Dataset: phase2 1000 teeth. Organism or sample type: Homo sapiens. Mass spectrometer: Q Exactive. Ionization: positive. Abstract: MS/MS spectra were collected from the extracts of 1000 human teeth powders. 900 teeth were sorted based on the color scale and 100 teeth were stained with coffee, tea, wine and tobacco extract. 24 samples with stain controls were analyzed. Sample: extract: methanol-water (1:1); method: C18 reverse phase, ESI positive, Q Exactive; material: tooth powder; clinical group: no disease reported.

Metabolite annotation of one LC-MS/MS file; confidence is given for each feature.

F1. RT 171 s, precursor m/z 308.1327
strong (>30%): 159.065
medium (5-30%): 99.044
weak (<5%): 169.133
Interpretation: Ion C12H22NO8+, likely [M+NH4]+ of C12H18O8; structure open. Estimated probability 0.99.
Possible structures for C12H18O8 [M+NH4]+ (probability): 2,3-diacetyloxypropyl 2-acetyloxypropanoate, CC(=O)OCC(COC(=O)C(C)OC(C)=O)OC(C)=O 0.11; 2-(3-acetyloxypropanoyloxy)ethyl 3-acetyloxypropanoate, CC(=O)OCCC(=O)OCCOC(=O)CCOC(C)=O 0.08; CC(=O)OCC(COC(C)=O)OC(=O)C(C)OC(C)=O (in silico) 0.03; 5-(1,3-diacetyloxypropan-2-yloxy)-5-oxopentanoic acid, CC(=O)OCC(COC(C)=O)OC(=O)CCCC(=O)O 0.03; none of these 0.75
Annotated peaks: 99.044 = C5H7O2+; 159.065 = C7H11O4+ loss of C5H11NO4

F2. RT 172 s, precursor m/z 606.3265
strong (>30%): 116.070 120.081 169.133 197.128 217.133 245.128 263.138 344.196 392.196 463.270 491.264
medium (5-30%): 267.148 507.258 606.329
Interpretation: Ion C33H44N5O6+, likely [M+H]+ of C33H43N5O6; structure open. Class: Polypeptides. Estimated probability 1.00.
Possible structures for C33H43N5O6 [M+H]+ (probability): CC(C)C(N)C(=O)N1CCCC1C(=O)NC(Cc1ccccc1)C(=O)NC(Cc1ccccc1)C(=O)N1CCCC1C(=O)O (in silico) 0.22; none of these 0.78
Annotated peaks: 116.070 = C5H10NO2+; 120.081 = C8H10N+; 169.133 = C9H17N2O+; 197.128 = C10H17N2O2+; 217.133 = C13H17N2O+; 245.128 = C14H17N2O2+; 263.138 = C14H19N2O3+; 267.148 = C17H19N2O+; 344.196 = C19H26N3O3+; 392.196 = C23H26N3O3+; 463.270 = C27H35N4O3+ loss of C6H9NO3; 491.264 = C28H35N4O4+ loss of C5H9NO2; 507.258 = C28H35N4O5+ loss of C5H9NO; 606.329 = C33H44N5O6+ precursor

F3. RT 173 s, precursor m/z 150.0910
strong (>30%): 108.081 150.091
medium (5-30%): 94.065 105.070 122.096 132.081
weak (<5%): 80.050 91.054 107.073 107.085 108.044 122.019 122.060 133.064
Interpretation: Composition C9H12NO+; not identified further. Estimated probability 0.99.
Annotated peaks: 80.050 = C5H6N+ loss of C4H6O; 91.054 = C7H7+ loss of C2H5NO; 94.065 = C6H8N+ loss of C3H4O; 105.070 = C8H9+ loss of CH3NO; 107.085 = C8H11+ loss of HNCO; 108.044 = C6H6NO+ loss of C3H6; 108.081 = C7H10N+ loss of C2H2O; 122.060 = C7H8NO+ loss of C2H4; 122.096 = C8H12N+ loss of CO; 132.081 = C9H10N+ loss of H2O; 133.064 = C9H9O+ loss of NH3; 150.091 = C9H12NO+ precursor

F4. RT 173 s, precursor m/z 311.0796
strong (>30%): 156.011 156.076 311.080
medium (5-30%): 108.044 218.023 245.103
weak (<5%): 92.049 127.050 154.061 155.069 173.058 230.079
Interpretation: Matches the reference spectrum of Sulfadimethoxine. Formula C12H14N4O4S, ion [M+H]+, structure COc1cc(NS(=O)(=O)c2ccc(N)cc2)nc(OC)n1.
Annotated peaks: 92.049 = C6H6N+ (*c1ccc(N)cc1); 108.044 = C6H6NO+; 127.050 = C5H7N2O2+ loss of C7H8N2O2S; 154.061 = C6H8N3O2+ (*Nc1cc(OC)nc(OC)n1); 156.011 = C6H6NO2S+ (*S(=O)(=O)c1ccc(N)cc1); 156.076 = C6H10N3O2+ (*Nc1cc(OC)nc(OC)n1); 218.023 = C6H8N3O4S+ (*S(=O)(=O)Nc1cc(OC)nc(OC)n1); 245.103 = C12H13N4O2+ loss of H2O2S; 311.080 = C12H15N4O4S+ precursor

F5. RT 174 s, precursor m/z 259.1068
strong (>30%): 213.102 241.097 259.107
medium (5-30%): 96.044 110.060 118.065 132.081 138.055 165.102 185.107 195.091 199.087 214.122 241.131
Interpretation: Composition C14H15N2O3+; not identified further. Estimated probability 1.00.
Annotated peaks: 96.044 = C5H6NO+ loss of C9H9NO2; 110.060 = C6H8NO+ loss of C8H7NO2; 118.065 = C8H8N+ loss of C6H7NO3; 132.081 = C9H10N+ loss of C5H5NO3; 138.055 = C7H8NO2+ loss of C7H7NO; 185.107 = C12H13N2+ loss of C2H2O3; 195.091 = C13H11N2+ loss of CH2O2 + H2O; 199.087 = C12H11N2O+ loss of C2H4O2; 213.102 = C13H13N2O+ loss of CH2O2; 241.097 = C14H13N2O2+ loss of H2O; 259.107 = C14H15N2O3+ precursor

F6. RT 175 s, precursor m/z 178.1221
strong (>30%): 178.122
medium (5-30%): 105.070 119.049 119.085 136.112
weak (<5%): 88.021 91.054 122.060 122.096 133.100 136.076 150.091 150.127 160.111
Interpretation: Ion C11H16NO+, likely [M+H]+ of C11H15NO; structure open. Estimated probability 0.87.
Annotated peaks: 91.054 = C7H7+ loss of C4H9NO; 105.070 = C8H9+ loss of C3H7NO; 119.049 = C8H7O+ loss of C3H9N; 119.085 = C9H11+ loss of C2H5NO; 122.060 = C7H8NO+ loss of C4H8; 122.096 = C8H12N+ loss of C3H4O; 133.100 = C10H13+ loss of CH3NO; 136.076 = C8H10NO+ loss of C3H6; 136.112 = C9H14N+ loss of C2H2O; 150.091 = C9H12NO+ loss of C2H4; 150.127 = C10H16N+ loss of CO; 160.111 = C11H14N+ loss of H2O; 178.122 = C11H16NO+ precursor

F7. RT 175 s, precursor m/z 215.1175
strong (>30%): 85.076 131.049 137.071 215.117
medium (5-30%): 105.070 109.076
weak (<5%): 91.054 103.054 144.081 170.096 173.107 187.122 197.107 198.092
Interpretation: Ion C13H15N2O+, likely [M+H]+ of C13H14N2O; structure open. Estimated probability 0.86.
Annotated peaks: 85.076 = C4H9N2+ loss of C9H6O; 91.054 = C7H7+ loss of C6H8N2O; 103.054 = C8H7+ loss of C5H8N2O; 105.070 = C8H9+ loss of C5H6N2O; 109.076 = C6H9N2+ loss of C7H6O; 131.049 = C9H7O+ loss of C4H8N2; 137.071 = C7H9N2O+ loss of C6H6; 144.081 = C10H10N+ loss of C3H5NO; 170.096 = C12H12N+ loss of CH3NO; 173.107 = C11H13N2+ loss of C2H2O; 187.122 = C12H15N2+ loss of CO; 197.107 = C13H13N2+ loss of H2O; 198.092 = C13H12NO+ loss of NH3; 215.117 = C13H15N2O+ precursor

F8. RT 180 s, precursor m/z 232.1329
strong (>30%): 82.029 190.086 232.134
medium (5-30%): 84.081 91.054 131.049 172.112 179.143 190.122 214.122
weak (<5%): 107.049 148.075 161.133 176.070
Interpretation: Composition C14H18NO2+; not identified further. Estimated probability 0.99.
Annotated peaks: 82.029 = C4H4NO+ loss of C10H14O; 84.081 = C5H10N+ loss of C9H8O2; 91.054 = C7H7+ loss of C7H11NO2; 107.049 = C7H7O+ loss of C7H11NO; 131.049 = C9H7O+ loss of C5H11NO; 148.075 = C9H10NO+ loss of C5H8O; 172.112 = C12H14N+ loss of C2H4O2; 176.070 = C10H10NO2+ loss of C4H8; 190.086 = C11H12NO2+ loss of C3H6; 190.122 = C12H16NO+ loss of C2H2O; 214.122 = C14H16NO+ loss of H2O; 232.134 = C14H18NO2+ precursor

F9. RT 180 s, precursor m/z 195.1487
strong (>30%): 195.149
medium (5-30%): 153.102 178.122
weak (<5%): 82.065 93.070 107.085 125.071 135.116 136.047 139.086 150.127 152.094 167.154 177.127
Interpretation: Composition C11H19N2O+; not identified further. Estimated probability 0.98.
Annotated peaks: 82.065 = C5H8N+ loss of C6H11NO; 93.070 = C7H9+ loss of C4H10N2O; 107.085 = C8H11+ loss of C3H8N2O; 125.071 = C6H9N2O+ loss of C5H10; 135.116 = C10H15+ loss of CH4N2O; 139.086 = C7H11N2O+ loss of C4H8; 150.127 = C10H16N+ loss of CH3NO; 152.094 = C8H12N2O+•; 153.102 = C8H13N2O+ loss of C3H6; 167.154 = C10H19N2+ loss of CO; 178.122 = C11H16NO+ loss of NH3; 195.149 = C11H19N2O+ precursor

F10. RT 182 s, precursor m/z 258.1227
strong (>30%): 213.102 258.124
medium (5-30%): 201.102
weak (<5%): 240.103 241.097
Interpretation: Composition C14H16N3O2+; not identified further. Estimated probability 0.99.
Annotated peaks: 201.102 = C12H13N2O+ loss of C2H3NO; 213.102 = C13H13N2O+ loss of CH3NO; 241.097 = C14H13N2O2+ loss of NH3; 258.124 = C14H16N3O2+ precursor

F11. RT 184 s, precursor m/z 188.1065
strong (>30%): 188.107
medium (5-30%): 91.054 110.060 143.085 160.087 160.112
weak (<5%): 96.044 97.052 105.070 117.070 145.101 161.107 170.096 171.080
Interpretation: Composition C12H14NO+; not identified further. Estimated probability 0.99.
Annotated peaks: 91.054 = C7H7+ loss of C5H7NO; 96.044 = C5H6NO+ loss of C7H8; 105.070 = C8H9+ loss of C4H5NO; 110.060 = C6H8NO+ loss of C6H6; 117.070 = C9H9+ loss of C3H5NO; 143.085 = C11H11+ loss of CH3NO; 145.101 = C11H13+ loss of HNCO; 160.112 = C11H14N+ loss of CO; 170.096 = C12H12N+ loss of H2O; 171.080 = C12H11O+ loss of NH3; 188.107 = C12H14NO+ precursor

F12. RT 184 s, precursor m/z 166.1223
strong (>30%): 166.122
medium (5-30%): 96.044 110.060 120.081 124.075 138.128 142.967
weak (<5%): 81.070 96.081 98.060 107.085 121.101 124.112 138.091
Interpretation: Composition C10H16NO+; not identified further. Estimated probability 0.99.
Annotated peaks: 81.070 = C6H9+ loss of C4H7NO; 96.044 = C5H6NO+ loss of C5H10; 96.081 = C6H10N+ loss of C4H6O; 98.060 = C5H8NO+ loss of C5H8; 107.085 = C8H11+ loss of C2H5NO; 110.060 = C6H8NO+ loss of C4H8; 120.081 = C8H10N+ loss of C2H6O; 121.101 = C9H13+ loss of CH3NO; 124.075 = C7H10NO+ loss of C3H6; 124.112 = C8H14N+ loss of C2H2O; 138.091 = C8H12NO+ loss of C2H4; 138.128 = C9H16N+ loss of CO; 166.122 = C10H16NO+ precursor
